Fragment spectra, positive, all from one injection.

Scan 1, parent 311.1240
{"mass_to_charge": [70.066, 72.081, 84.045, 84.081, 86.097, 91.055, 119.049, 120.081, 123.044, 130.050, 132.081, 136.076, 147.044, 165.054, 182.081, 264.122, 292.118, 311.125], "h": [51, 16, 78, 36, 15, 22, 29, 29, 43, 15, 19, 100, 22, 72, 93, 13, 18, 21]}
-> [M+H]+ of C14H18N2O6. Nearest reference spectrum Glutamyltyrosine, NC(CCC(=O)NC(Cc1ccc(O)cc1)C(=O)O)C(=O)O; the fit is partial, so an isomer is as likely. Ambiguous: alpha-Glutamyl-Tyrosine (NC(CCC(=O)O)C(=O)NC(Cc1ccc(O)cc1)C(=O)O) fits too. RT 0.7 min.
Peak formulas, by exact mass: 84.045 = C4H6NO+; 91.055 = C7H7+; 119.049 = C8H7O+; 123.044 = C7H7O2+; 130.050 = C5H8NO3+; 136.076 = C8H10NO+; 147.044 = C9H7O2+; 165.054 = C9H9O3+; 182.081 = C9H12NO3+; 311.125 = C14H19N2O6+ precursor

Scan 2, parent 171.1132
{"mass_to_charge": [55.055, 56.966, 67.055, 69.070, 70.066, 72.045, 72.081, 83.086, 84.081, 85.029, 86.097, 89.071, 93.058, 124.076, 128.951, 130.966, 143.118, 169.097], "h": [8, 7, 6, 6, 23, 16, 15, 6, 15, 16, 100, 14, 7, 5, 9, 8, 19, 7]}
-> Ion formula C8H15N2O2+; adduct and structure open. Estimated probability 1.00. RT 0.7 min.
Ranked candidates: Gly-Ile, CCC(C)C(NC(=O)CN)C(=O)O as [M+H-H2O]+: 12%; 3-(2-methylpropyl)piperazine-2,5-dione, CC(C)CC1NC(=O)CNC1=O as [M+H]+: 8%; 2-methyl-5-propan-2-yl-2,5-dihydropyrazine-3,6-diol, CC1N=C(O)C(C(C)C)N=C1O as [M+H]+: 4%; CCC(C)C1NC(=O)CNC1=O as [M+H]+: 4%; not listed: 72%
Peak formulas, by exact mass: 55.055 = C4H7+; 67.055 = C5H7+; 69.070 = C5H9+; 70.066 = C4H8N+; 72.045 = C3H6NO+; 72.081 = C4H10N+; 83.086 = C6H11+; 84.081 = C5H10N+; 85.029 = C4H5O2+; 86.097 = C5H12N+; 89.071 = C3H9N2O+; 124.076 = C7H10NO+; 143.118 = C7H15N2O+

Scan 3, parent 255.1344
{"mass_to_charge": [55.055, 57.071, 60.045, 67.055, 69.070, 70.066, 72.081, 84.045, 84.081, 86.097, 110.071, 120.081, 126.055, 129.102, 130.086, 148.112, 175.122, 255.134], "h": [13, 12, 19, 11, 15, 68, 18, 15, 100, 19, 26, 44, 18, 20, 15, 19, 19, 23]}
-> Ion formula C12H19N2O4+; adduct and structure open. This ion alone may not settle the call. Estimated probability 0.96. RT 0.8 min.
Peak formulas, by exact mass: 55.055 = C4H7+; 57.071 = C4H9+; 60.045 = C2H6NO+; 67.055 = C5H7+; 69.070 = C5H9+; 70.066 = C4H8N+; 72.081 = C4H10N+; 84.045 = C4H6NO+; 84.081 = C5H10N+; 86.097 = C5H12N+; 120.081 = C8H10N+; 126.055 = C6H8NO2+; 129.102 = C6H13N2O+; 130.086 = C6H12NO2+; 148.112 = C10H14N+; 175.122 = C11H15N2+; 255.134 = C12H19N2O4+ precursor

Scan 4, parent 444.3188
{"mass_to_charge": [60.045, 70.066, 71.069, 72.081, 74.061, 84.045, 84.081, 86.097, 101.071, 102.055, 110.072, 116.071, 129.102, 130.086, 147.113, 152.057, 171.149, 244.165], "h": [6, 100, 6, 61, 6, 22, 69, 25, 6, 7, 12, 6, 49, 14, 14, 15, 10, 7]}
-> C21H42N5O5+; most likely C21H41N5O5 as [M+H]+. No structure assigned. Likely class: Polypeptides. Estimated probability 0.95. RT 0.8 min.
Ranked candidates for C21H41N5O5 [M+H]+: CC(C)C(N)C(=O)NC(C(=O)NC(C(=O)NC(CCCCN)C(=O)O)C(C)C)C(C)C (in silico): 16%; not listed: 84%
Peak formulas, by exact mass: 60.045 = C2H6NO+; 70.066 = C4H8N+; 72.081 = C4H10N+; 74.061 = C3H8NO+; 84.045 = C4H6NO+; 84.081 = C5H10N+; 86.097 = C5H12N+; 101.071 = C4H9N2O+; 102.055 = C4H8NO2+; 110.072 = C5H8N3+; 116.071 = C5H10NO2+; 129.102 = C6H13N2O+; 130.086 = C6H12NO2+; 147.113 = C6H15N2O2+; 171.149 = C9H19N2O+; 244.165 = C11H22N3O3+

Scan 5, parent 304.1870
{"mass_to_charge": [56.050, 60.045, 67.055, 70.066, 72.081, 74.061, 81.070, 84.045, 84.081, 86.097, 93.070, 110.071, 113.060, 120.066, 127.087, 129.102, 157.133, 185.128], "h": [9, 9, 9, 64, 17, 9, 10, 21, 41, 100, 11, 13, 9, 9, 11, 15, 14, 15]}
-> C13H26N3O5+; most likely C13H25N3O5 as [M+H]+. No structure assigned. Estimated probability 0.97. RT 0.9 min.
Peak formulas, by exact mass: 56.050 = C3H6N+; 60.045 = C2H6NO+; 67.055 = C5H7+; 70.066 = C4H8N+; 72.081 = C4H10N+; 74.061 = C3H8NO+; 81.070 = C6H9+; 84.045 = C4H6NO+; 84.081 = C5H10N+; 86.097 = C5H12N+; 93.070 = C7H9+; 110.071 = C5H8N3+; 113.060 = C6H9O2+; 120.066 = C4H10NO3+; 127.087 = C6H11N2O+; 129.102 = C6H13N2O+; 157.133 = C8H17N2O+; 185.128 = C9H17N2O2+

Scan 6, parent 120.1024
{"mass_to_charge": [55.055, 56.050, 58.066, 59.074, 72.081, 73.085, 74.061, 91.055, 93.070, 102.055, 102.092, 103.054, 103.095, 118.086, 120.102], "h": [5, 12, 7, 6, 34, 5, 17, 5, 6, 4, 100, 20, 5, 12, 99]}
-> Ion formula C5H14NO2+; adduct and structure open. Estimated probability 0.98. RT 0.9 min.
Peak formulas, by exact mass: 55.055 = C4H7+; 56.050 = C3H6N+; 58.066 = C3H8N+; 72.081 = C4H10N+; 74.061 = C3H8NO+; 102.092 = C5H12NO+; 120.102 = C5H14NO2+ precursor

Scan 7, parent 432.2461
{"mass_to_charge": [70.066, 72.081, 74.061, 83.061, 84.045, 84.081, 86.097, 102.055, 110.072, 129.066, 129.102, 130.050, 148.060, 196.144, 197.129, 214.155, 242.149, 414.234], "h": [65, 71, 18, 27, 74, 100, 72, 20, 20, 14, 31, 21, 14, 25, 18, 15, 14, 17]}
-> C18H34N5O7+; most likely C18H33N5O7 as [M+H]+. No structure assigned. Estimated probability 0.98. RT 0.9 min.
Ranked candidates for C18H33N5O7 [M+H]+: CC(C)CC(NC(=O)C(N)CCC(N)=O)C(=O)NC(C)C(=O)NC(C(=O)O)C(C)O (in silico): 14%; CCC(C)C(NC(=O)C(N)CCC(N)=O)C(=O)NC(C)C(=O)NC(C(=O)O)C(C)O (in silico): 4%; not listed: 82%
Peak formulas, by exact mass: 70.066 = C4H8N+; 72.081 = C4H10N+; 74.061 = C3H8NO+; 83.061 = C4H7N2+; 84.045 = C4H6NO+; 84.081 = C5H10N+; 86.097 = C5H12N+; 102.055 = C4H8NO2+; 110.072 = C5H8N3+; 129.066 = C5H9N2O2+; 129.102 = C6H13N2O+; 130.050 = C5H8NO3+; 148.060 = C5H10NO4+; 196.144 = C10H18N3O+; 197.129 = C10H17N2O2+; 214.155 = C10H20N3O2+; 242.149 = C11H20N3O3+; 414.234 = C18H32N5O6+

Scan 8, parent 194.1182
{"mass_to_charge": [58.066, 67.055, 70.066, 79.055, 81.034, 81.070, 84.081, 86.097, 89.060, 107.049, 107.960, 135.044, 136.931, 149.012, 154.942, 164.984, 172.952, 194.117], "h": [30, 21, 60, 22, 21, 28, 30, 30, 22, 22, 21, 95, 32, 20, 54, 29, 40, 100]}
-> Ion formula C11H16NO2+; adduct and structure open. Estimated probability 0.97. RT 1.0 min.
Ranked candidates: Mescaline, COc1cc(CCN)cc(OC)c1OC as [M+H-H2O]+: 7%; 1,3-Benzodioxolylbutanamine, CCC(N)Cc1ccc2c(c1)OCO2 as [M+H]+: 4%; 2-(2,3-dihydro-1,4-benzodioxin-3-yl)propan-1-amine, CC(CN)C1COc2ccccc2O1 as [M+H]+: 3%; not listed: 86%
Peak formulas, by exact mass: 58.066 = C3H8N+; 67.055 = C5H7+; 70.066 = C4H8N+; 79.055 = C6H7+; 81.034 = C5H5O+; 81.070 = C6H9+; 84.081 = C5H10N+; 86.097 = C5H12N+; 107.049 = C7H7O+; 135.044 = C8H7O2+; 194.117 = C11H16NO2+ precursor

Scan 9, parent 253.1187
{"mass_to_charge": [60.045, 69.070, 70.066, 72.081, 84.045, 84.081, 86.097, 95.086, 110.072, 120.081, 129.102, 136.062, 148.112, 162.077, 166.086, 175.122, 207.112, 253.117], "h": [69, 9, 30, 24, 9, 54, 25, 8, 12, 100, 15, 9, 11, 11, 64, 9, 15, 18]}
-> C12H16N2O4, [M+H]+: Ser-phe or an isomer (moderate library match). NC(CO)C(=O)NC(Cc1ccccc1)C(=O)O. RT 1.0 min.
Peak formulas, by exact mass: 60.045 = C2H6NO+; 69.070 = C5H9+; 70.066 = C4H8N+; 72.081 = C4H10N+; 84.045 = C4H6NO+; 84.081 = C5H10N+; 86.097 = C5H12N+; 95.086 = C7H11+; 120.081 = C8H10N+; 129.102 = C6H13N2O+; 166.086 = C9H12NO2+; 207.112 = C11H15N2O2+; 253.117 = C12H17N2O4+ precursor

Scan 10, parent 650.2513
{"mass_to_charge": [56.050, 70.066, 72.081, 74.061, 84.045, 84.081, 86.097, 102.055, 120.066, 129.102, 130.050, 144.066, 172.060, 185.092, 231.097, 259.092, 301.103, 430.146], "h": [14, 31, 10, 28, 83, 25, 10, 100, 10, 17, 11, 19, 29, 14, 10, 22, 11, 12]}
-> C25H40N5O15+; most likely C25H39N5O15 as [M+H]+. No structure assigned. Estimated probability 0.96. RT 1.1 min.
Ranked candidates for C25H39N5O15 [M+H]+: CC(=O)NC(CCC(=O)O)C(=O)NC(CCC(=O)O)C(=O)NC(CCC(=O)O)C(=O)NC(C(=O)NC(C(=O)O)C(C)O)C(C)O (in silico): 19%; not listed: 81%
Peak formulas, by exact mass: 56.050 = C3H6N+; 70.066 = C4H8N+; 72.081 = C4H10N+; 74.061 = C3H8NO+; 84.045 = C4H6NO+; 84.081 = C5H10N+; 86.097 = C5H12N+; 102.055 = C4H8NO2+; 120.066 = C4H10NO3+; 129.102 = C6H13N2O+; 130.050 = C5H8NO3+; 144.066 = C6H10NO3+; 172.060 = C7H10NO4+; 185.092 = C8H13N2O3+; 231.097 = C9H15N2O5+; 259.092 = C10H15N2O6+; 430.146 = C17H24N3O10+

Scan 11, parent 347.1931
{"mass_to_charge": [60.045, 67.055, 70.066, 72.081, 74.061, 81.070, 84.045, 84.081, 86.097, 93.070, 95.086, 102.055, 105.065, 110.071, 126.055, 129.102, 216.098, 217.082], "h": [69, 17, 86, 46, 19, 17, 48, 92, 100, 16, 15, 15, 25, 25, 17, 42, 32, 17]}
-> C14H27N4O6+; most likely C14H26N4O6 as [M+H]+. No structure assigned. Estimated probability 0.90. RT 1.1 min.
Peak formulas, by exact mass: 60.045 = C2H6NO+; 67.055 = C5H7+; 70.066 = C4H8N+; 72.081 = C4H10N+; 74.061 = C3H8NO+; 81.070 = C6H9+; 84.045 = C4H6NO+; 84.081 = C5H10N+; 86.097 = C5H12N+; 93.070 = C7H9+; 95.086 = C7H11+; 102.055 = C4H8NO2+; 105.065 = C3H9N2O2+; 110.071 = C5H8N3+; 126.055 = C6H8NO2+; 129.102 = C6H13N2O+; 216.098 = C8H14N3O4+; 217.082 = C8H13N2O5+

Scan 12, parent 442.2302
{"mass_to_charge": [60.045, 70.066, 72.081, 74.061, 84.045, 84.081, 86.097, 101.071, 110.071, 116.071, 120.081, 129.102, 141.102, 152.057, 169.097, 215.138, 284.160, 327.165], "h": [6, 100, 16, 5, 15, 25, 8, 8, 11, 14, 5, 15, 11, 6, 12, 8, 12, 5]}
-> C19H32N5O7+; most likely C19H31N5O7 as [M+H]+. No structure assigned. Likely class: Polypeptides. Estimated probability 0.95. RT 1.1 min.
Peak formulas, by exact mass: 60.045 = C2H6NO+; 70.066 = C4H8N+; 72.081 = C4H10N+; 74.061 = C3H8NO+; 84.045 = C4H6NO+; 84.081 = C5H10N+; 86.097 = C5H12N+; 101.071 = C4H9N2O+; 110.071 = C5H8N3+; 116.071 = C5H10NO2+; 120.081 = C8H10N+; 129.102 = C6H13N2O+; 141.102 = C7H13N2O+; 169.097 = C8H13N2O2+; 284.160 = C13H22N3O4+

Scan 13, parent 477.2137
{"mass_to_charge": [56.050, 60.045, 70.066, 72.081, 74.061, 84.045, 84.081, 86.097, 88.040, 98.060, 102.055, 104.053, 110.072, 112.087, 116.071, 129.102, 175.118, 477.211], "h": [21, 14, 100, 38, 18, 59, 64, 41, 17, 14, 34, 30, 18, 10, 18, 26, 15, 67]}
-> C18H33N6O7S+; most likely C18H32N6O7S as [M+H]+. No structure assigned. Estimated probability 0.95. RT 1.2 min.
Ranked candidates for C18H32N6O7S [M+H]+: CSCCC(NC(C)=O)C(=O)NC(CCC(=O)O)C(=O)NC(CCCNC(=N)N)C(=O)O (in silico): 11%; not listed: 89%
Peak formulas, by exact mass: 56.050 = C3H6N+; 60.045 = C2H6NO+; 70.066 = C4H8N+; 72.081 = C4H10N+; 74.061 = C3H8NO+; 84.045 = C4H6NO+; 84.081 = C5H10N+; 86.097 = C5H12N+; 88.040 = C3H6NO2+; 98.060 = C5H8NO+; 102.055 = C4H8NO2+; 104.053 = C4H10NS+; 110.072 = C5H8N3+; 112.087 = C5H10N3+; 116.071 = C5H10NO2+; 129.102 = C6H13N2O+; 477.211 = C18H33N6O7S+ precursor

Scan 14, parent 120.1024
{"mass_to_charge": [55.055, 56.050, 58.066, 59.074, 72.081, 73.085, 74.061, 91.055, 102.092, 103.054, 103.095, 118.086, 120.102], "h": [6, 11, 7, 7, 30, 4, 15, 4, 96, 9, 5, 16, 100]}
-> Ion formula C5H14NO2+; adduct and structure open. Estimated probability 0.98. RT 1.3 min.
Peak formulas, by exact mass: 55.055 = C4H7+; 56.050 = C3H6N+; 58.066 = C3H8N+; 72.081 = C4H10N+; 74.061 = C3H8NO+; 102.092 = C5H12NO+; 120.102 = C5H14NO2+ precursor

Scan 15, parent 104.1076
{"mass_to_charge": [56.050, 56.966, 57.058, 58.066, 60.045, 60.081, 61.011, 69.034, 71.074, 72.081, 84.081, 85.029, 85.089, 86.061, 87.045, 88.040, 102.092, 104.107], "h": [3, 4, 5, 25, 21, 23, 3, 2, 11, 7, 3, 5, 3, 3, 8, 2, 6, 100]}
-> Ion formula C5H14NO+; adduct and structure open. Estimated probability 0.92. RT 1.3 min.
Peak formulas, by exact mass: 56.050 = C3H6N+; 58.066 = C3H8N+; 60.045 = C2H6NO+; 60.081 = C3H10N+; 72.081 = C4H10N+; 104.107 = C5H14NO+ precursor

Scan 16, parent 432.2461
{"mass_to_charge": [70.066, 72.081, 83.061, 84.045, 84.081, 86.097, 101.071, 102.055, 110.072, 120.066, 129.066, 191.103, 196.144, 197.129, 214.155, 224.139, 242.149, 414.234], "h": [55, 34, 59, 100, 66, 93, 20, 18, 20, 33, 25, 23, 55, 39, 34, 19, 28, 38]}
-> C18H34N5O7+; most likely C18H33N5O7 as [M+H]+. No structure assigned. Estimated probability 0.98. RT 1.3 min.
Ranked candidates for C18H33N5O7 [M+H]+: CC(C)CC(NC(=O)C(N)CCC(N)=O)C(=O)NC(C)C(=O)NC(C(=O)O)C(C)O (in silico): 14%; CCC(C)C(NC(=O)C(N)CCC(N)=O)C(=O)NC(C)C(=O)NC(C(=O)O)C(C)O (in silico): 4%; not listed: 82%
Peak formulas, by exact mass: 70.066 = C4H8N+; 72.081 = C4H10N+; 83.061 = C4H7N2+; 84.045 = C4H6NO+; 84.081 = C5H10N+; 86.097 = C5H12N+; 101.071 = C4H9N2O+; 102.055 = C4H8NO2+; 110.072 = C5H8N3+; 120.066 = C4H10NO3+; 129.066 = C5H9N2O2+; 191.103 = C7H15N2O4+; 196.144 = C10H18N3O+; 197.129 = C10H17N2O2+; 214.155 = C10H20N3O2+; 224.139 = C11H18N3O2+; 242.149 = C11H20N3O3+; 414.234 = C18H32N5O6+

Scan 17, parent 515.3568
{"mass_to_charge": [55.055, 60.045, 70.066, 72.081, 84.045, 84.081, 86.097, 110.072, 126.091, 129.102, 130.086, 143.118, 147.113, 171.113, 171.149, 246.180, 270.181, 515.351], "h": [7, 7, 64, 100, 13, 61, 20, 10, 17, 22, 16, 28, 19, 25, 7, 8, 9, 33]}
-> Ion formula C24H47N6O6+; adduct and structure open. Estimated probability 1.00. RT 1.5 min.
Peak formulas, by exact mass: 55.055 = C4H7+; 60.045 = C2H6NO+; 70.066 = C4H8N+; 72.081 = C4H10N+; 84.045 = C4H6NO+; 84.081 = C5H10N+; 86.097 = C5H12N+; 110.072 = C5H8N3+; 126.091 = C7H12NO+; 129.102 = C6H13N2O+; 130.086 = C6H12NO2+; 143.118 = C7H15N2O+; 147.113 = C6H15N2O2+; 171.113 = C8H15N2O2+; 171.149 = C9H19N2O+; 270.181 = C13H24N3O3+; 515.351 = C24H47N6O6+ precursor

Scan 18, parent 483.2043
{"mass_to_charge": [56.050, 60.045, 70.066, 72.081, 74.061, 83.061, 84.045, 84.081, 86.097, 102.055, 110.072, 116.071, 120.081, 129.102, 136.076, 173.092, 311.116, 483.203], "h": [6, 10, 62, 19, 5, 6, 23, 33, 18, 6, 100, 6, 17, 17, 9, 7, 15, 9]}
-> C20H31N6O6S+; most likely C20H30N6O6S as [M+H]+. No structure assigned. Estimated probability 0.94. RT 1.6 min.
Ranked candidates for C20H30N6O6S [M+H]+: CSCCC(NC(C)=O)C(=O)NC(Cc1cnc[nH]1)C(=O)N1CCCC1C(=O)NCC(=O)O (in silico): 23%; not listed: 77%
Peak formulas, by exact mass: 56.050 = C3H6N+; 60.045 = C2H6NO+; 70.066 = C4H8N+; 72.081 = C4H10N+; 74.061 = C3H8NO+; 83.061 = C4H7N2+; 84.045 = C4H6NO+; 84.081 = C5H10N+; 86.097 = C5H12N+; 102.055 = C4H8NO2+; 110.072 = C5H8N3+; 116.071 = C5H10NO2+; 120.081 = C8H10N+; 129.102 = C6H13N2O+; 136.076 = C8H10NO+; 173.092 = C7H13N2O3+; 483.203 = C20H31N6O6S+ precursor

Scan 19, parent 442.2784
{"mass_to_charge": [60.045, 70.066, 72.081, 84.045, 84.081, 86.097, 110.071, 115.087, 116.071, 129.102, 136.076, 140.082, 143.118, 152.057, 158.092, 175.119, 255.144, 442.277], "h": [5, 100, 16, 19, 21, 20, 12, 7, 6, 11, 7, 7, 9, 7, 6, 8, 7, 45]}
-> C19H36N7O5+; most likely C19H35N7O5 as [M+H]+. No structure assigned. Estimated probability 0.95. RT 1.6 min.
Peak formulas, by exact mass: 60.045 = C2H6NO+; 70.066 = C4H8N+; 72.081 = C4H10N+; 84.045 = C4H6NO+; 84.081 = C5H10N+; 86.097 = C5H12N+; 110.071 = C5H8N3+; 115.087 = C5H11N2O+; 116.071 = C5H10NO2+; 129.102 = C6H13N2O+; 136.076 = C8H10NO+; 140.082 = C6H10N3O+; 143.118 = C7H15N2O+; 158.092 = C6H12N3O2+; 175.119 = C6H15N4O2+; 442.277 = C19H36N7O5+ precursor

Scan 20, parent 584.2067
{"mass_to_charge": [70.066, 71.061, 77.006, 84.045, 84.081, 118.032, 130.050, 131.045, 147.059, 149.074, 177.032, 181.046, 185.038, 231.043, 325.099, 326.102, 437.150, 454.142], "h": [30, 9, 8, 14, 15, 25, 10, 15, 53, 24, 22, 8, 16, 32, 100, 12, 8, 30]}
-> C21H38N5O10S2+; most likely C21H37N5O10S2 as [M+H]+. No structure assigned. Estimated probability 0.95. RT 1.6 min.
Ranked candidates for C21H37N5O10S2 [M+H]+: CC(C)(CO)C(O)C(=O)NCCC(=O)NCCSSCC(NC(=O)CCC(N)C(=O)O)C(=O)NCC(=O)O (in silico): 23%; not listed: 77%
Peak formulas, by exact mass: 70.066 = C4H8N+; 71.061 = C3H7N2+; 77.006 = C2H5OS+; 84.045 = C4H6NO+; 84.081 = C5H10N+; 118.032 = C4H8NOS+; 130.050 = C5H8NO3+; 131.045 = C4H7N2O3+; 147.059 = C5H11N2OS+; 149.074 = C5H13N2OS+; 185.038 = C7H9N2O2S+

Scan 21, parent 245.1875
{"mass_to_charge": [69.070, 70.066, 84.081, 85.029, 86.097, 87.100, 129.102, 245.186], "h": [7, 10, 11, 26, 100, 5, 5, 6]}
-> Formula C12H24N2O3, ion [M+H]+. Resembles Leucylleucine (OC(=O)C(CC(C)C)NC(=O)C(N)CC(C)C) but not peak for peak; possibly an isomer. Ambiguous: H-Leu-Ile-OH (CCC(C)C(NC(=O)C(N)CC(C)C)C(=O)O) fits too. RT 2.2 min.
Peak formulas, by exact mass: 70.066 = C4H8N+; 84.081 = C5H10N+; 86.097 = C5H12N+; 129.102 = C6H13N2O+; 245.186 = C12H25N2O3+ precursor

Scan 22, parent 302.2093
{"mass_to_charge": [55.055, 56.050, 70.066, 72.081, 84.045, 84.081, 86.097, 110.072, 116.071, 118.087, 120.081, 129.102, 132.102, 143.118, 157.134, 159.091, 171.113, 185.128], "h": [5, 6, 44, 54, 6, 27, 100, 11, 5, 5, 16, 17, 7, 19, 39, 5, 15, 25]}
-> C14H28N3O4+; most likely C14H27N3O4 as [M+H]+. No structure assigned. Estimated probability 0.98. RT 2.2 min.
Ranked candidates for C14H27N3O4 [M+H]+: Ala-Ile-Val, CCC(C)C(NC(=O)C(C)N)C(=O)NC(C(=O)O)C(C)C: 8%; Ala-Val-Ile, CCC(C)C(NC(=O)C(NC(=O)C(C)N)C(C)C)C(=O)O: 7%; not listed: 85%
Peak formulas, by exact mass: 55.055 = C4H7+; 56.050 = C3H6N+; 70.066 = C4H8N+; 72.081 = C4H10N+; 84.045 = C4H6NO+; 84.081 = C5H10N+; 86.097 = C5H12N+; 110.072 = C5H8N3+; 116.071 = C5H10NO2+; 118.087 = C5H12NO2+; 120.081 = C8H10N+; 129.102 = C6H13N2O+; 132.102 = C6H14NO2+; 143.118 = C7H15N2O+; 157.134 = C8H17N2O+; 159.091 = C10H11N2+; 171.113 = C8H15N2O2+; 185.128 = C9H17N2O2+

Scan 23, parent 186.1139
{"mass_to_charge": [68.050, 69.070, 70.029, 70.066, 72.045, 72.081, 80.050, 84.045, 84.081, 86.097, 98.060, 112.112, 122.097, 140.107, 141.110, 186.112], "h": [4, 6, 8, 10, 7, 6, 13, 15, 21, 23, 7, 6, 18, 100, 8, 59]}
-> Ion formula C9H16NO3+; adduct and structure open. Likely class: Carboxylic acids and derivatives. Estimated probability 1.00. RT 2.3 min.
Peak formulas, by exact mass: 68.050 = C4H6N+; 69.070 = C5H9+; 70.029 = C3H4NO+; 70.066 = C4H8N+; 72.045 = C3H6NO+; 72.081 = C4H10N+; 80.050 = C5H6N+; 84.045 = C4H6NO+; 84.081 = C5H10N+; 86.097 = C5H12N+; 98.060 = C5H8NO+; 112.112 = C7H14N+; 122.097 = C8H12N+; 140.107 = C8H14NO+; 186.112 = C9H16NO3+ precursor

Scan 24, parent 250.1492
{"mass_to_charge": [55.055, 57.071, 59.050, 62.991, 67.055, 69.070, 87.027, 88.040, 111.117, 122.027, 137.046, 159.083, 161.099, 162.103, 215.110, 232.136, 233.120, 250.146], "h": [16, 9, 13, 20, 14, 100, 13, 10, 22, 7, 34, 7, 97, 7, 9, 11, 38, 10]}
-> C11H24NO3S+; most likely C11H23NO3S as [M+H]+. No structure assigned. Estimated probability 0.92. RT 2.4 min.
Ranked candidates for C11H23NO3S [M+H]+: 2-amino-3-(8-hydroxyoctylsulfanyl)propanoic acid, NC(CSCCCCCCCCO)C(=O)O: 12%; CCCCCC(O)CCSCC(N)C(=O)O (in silico): 5%; CCCCCCC(O)CSCC(N)C(=O)O (in silico): 3%; not listed: 80%
Peak formulas, by exact mass: 55.055 = C4H7+; 57.071 = C4H9+; 59.050 = C3H7O+; 62.991 = CH3OS+; 67.055 = C5H7+; 69.070 = C5H9+; 87.027 = C4H7S+; 88.040 = C3H6NO2+; 111.117 = C8H15+; 122.027 = C3H8NO2S+; 159.083 = C8H15OS+; 161.099 = C8H17OS+; 215.110 = C11H19O2S+; 232.136 = C11H22NO2S+; 233.120 = C11H21O3S+; 250.146 = C11H24NO3S+ precursor

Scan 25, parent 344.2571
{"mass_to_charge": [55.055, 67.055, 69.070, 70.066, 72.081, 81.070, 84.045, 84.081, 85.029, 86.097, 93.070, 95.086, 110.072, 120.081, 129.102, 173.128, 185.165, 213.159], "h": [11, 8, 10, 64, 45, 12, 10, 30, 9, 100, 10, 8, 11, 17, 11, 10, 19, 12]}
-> C17H34N3O4+; most likely C17H33N3O4 as [M+H]+. No structure assigned. Estimated probability 0.96. RT 2.4 min.
Peak formulas, by exact mass: 55.055 = C4H7+; 67.055 = C5H7+; 69.070 = C5H9+; 70.066 = C4H8N+; 72.081 = C4H10N+; 81.070 = C6H9+; 84.045 = C4H6NO+; 84.081 = C5H10N+; 85.029 = C4H5O2+; 86.097 = C5H12N+; 93.070 = C7H9+; 95.086 = C7H11+; 110.072 = C5H8N3+; 120.081 = C8H10N+; 129.102 = C6H13N2O+; 173.128 = C8H17N2O2+; 185.165 = C10H21N2O+; 213.159 = C11H21N2O2+

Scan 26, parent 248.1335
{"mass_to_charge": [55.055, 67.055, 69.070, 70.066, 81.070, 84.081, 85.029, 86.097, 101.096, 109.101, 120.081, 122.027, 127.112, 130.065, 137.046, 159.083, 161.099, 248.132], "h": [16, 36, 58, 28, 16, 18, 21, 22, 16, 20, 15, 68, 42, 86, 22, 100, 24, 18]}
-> C11H22NO3S+; most likely C11H21NO3S as [M+H]+. No structure assigned. Estimated probability 0.95. RT 2.4 min.
Ranked candidates for C11H21NO3S [M+H]+: CCCCCC(CC=O)SCC(N)C(=O)O (in silico): 10%; CCCCCC(O)C=CSCC(N)C(=O)O (in silico): 6%; not listed: 84%
Peak formulas, by exact mass: 55.055 = C4H7+; 67.055 = C5H7+; 69.070 = C5H9+; 70.066 = C4H8N+; 81.070 = C6H9+; 84.081 = C5H10N+; 85.029 = C4H5O2+; 86.097 = C5H12N+; 101.096 = C6H13O+; 109.101 = C8H13+; 120.081 = C8H10N+; 122.027 = C3H8NO2S+; 127.112 = C8H15O+; 130.065 = C9H8N+; 159.083 = C8H15OS+; 161.099 = C8H17OS+; 248.132 = C11H22NO3S+ precursor

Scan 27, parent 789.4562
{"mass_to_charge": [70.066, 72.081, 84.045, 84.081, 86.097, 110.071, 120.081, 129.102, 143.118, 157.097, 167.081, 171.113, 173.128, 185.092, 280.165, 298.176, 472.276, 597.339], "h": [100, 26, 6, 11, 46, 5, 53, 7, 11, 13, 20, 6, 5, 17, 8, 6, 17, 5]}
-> C38H61N8O10+; most likely C38H60N8O10 as [M+H]+. No structure assigned. Estimated probability 0.96. RT 2.4 min.
Peak formulas, by exact mass: 70.066 = C4H8N+; 72.081 = C4H10N+; 84.045 = C4H6NO+; 84.081 = C5H10N+; 86.097 = C5H12N+; 110.071 = C5H8N3+; 120.081 = C8H10N+; 129.102 = C6H13N2O+; 143.118 = C7H15N2O+; 157.097 = C7H13N2O2+; 167.081 = C8H11N2O2+; 171.113 = C8H15N2O2+; 173.128 = C8H17N2O2+; 185.092 = C8H13N2O3+; 472.276 = C21H38N5O7+

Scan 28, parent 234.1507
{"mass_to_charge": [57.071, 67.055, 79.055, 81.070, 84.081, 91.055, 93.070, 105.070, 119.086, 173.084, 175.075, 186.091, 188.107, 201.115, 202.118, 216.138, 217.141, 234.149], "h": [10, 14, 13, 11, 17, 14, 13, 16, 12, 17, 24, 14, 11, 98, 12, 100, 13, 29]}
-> Ion formula C14H20NO2+; adduct and structure open. Estimated probability 0.92. RT 2.5 min.
Peak formulas, by exact mass: 57.071 = C4H9+; 67.055 = C5H7+; 79.055 = C6H7+; 81.070 = C6H9+; 84.081 = C5H10N+; 91.055 = C7H7+; 93.070 = C7H9+; 105.070 = C8H9+; 119.086 = C9H11+; 173.084 = C11H11NO+•; 175.075 = C11H11O2+; 186.091 = C12H12NO+; 188.107 = C12H14NO+; 201.115 = C13H15NO+•; 216.138 = C14H18NO+; 234.149 = C14H20NO2+ precursor

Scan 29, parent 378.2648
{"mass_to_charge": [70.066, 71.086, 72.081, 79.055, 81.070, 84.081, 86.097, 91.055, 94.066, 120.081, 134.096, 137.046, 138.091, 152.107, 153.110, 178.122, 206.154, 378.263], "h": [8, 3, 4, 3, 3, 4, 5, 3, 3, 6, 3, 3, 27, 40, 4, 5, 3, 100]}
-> The ion is best explained as C22H36NO4+. RT 2.5 min.
Peak formulas, by exact mass: 70.066 = C4H8N+; 71.086 = C5H11+; 72.081 = C4H10N+; 79.055 = C6H7+; 81.070 = C6H9+; 84.081 = C5H10N+; 86.097 = C5H12N+; 91.055 = C7H7+; 94.066 = C6H8N+; 120.081 = C8H10N+; 134.096 = C9H12N+; 138.091 = C8H12NO+; 152.107 = C9H14NO+; 178.122 = C11H16NO+; 206.154 = C13H20NO+; 378.263 = C22H36NO4+ precursor

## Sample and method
Organism: Mus musculus
MS platform: Q Exactive Plus
Preparation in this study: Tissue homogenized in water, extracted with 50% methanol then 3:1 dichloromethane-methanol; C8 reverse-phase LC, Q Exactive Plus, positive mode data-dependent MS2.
Intestine segment position: A
Time: 10 days of treatment
Treatment: none (uninfected)
Health: uninfected
Material: large intestine tissue
Study: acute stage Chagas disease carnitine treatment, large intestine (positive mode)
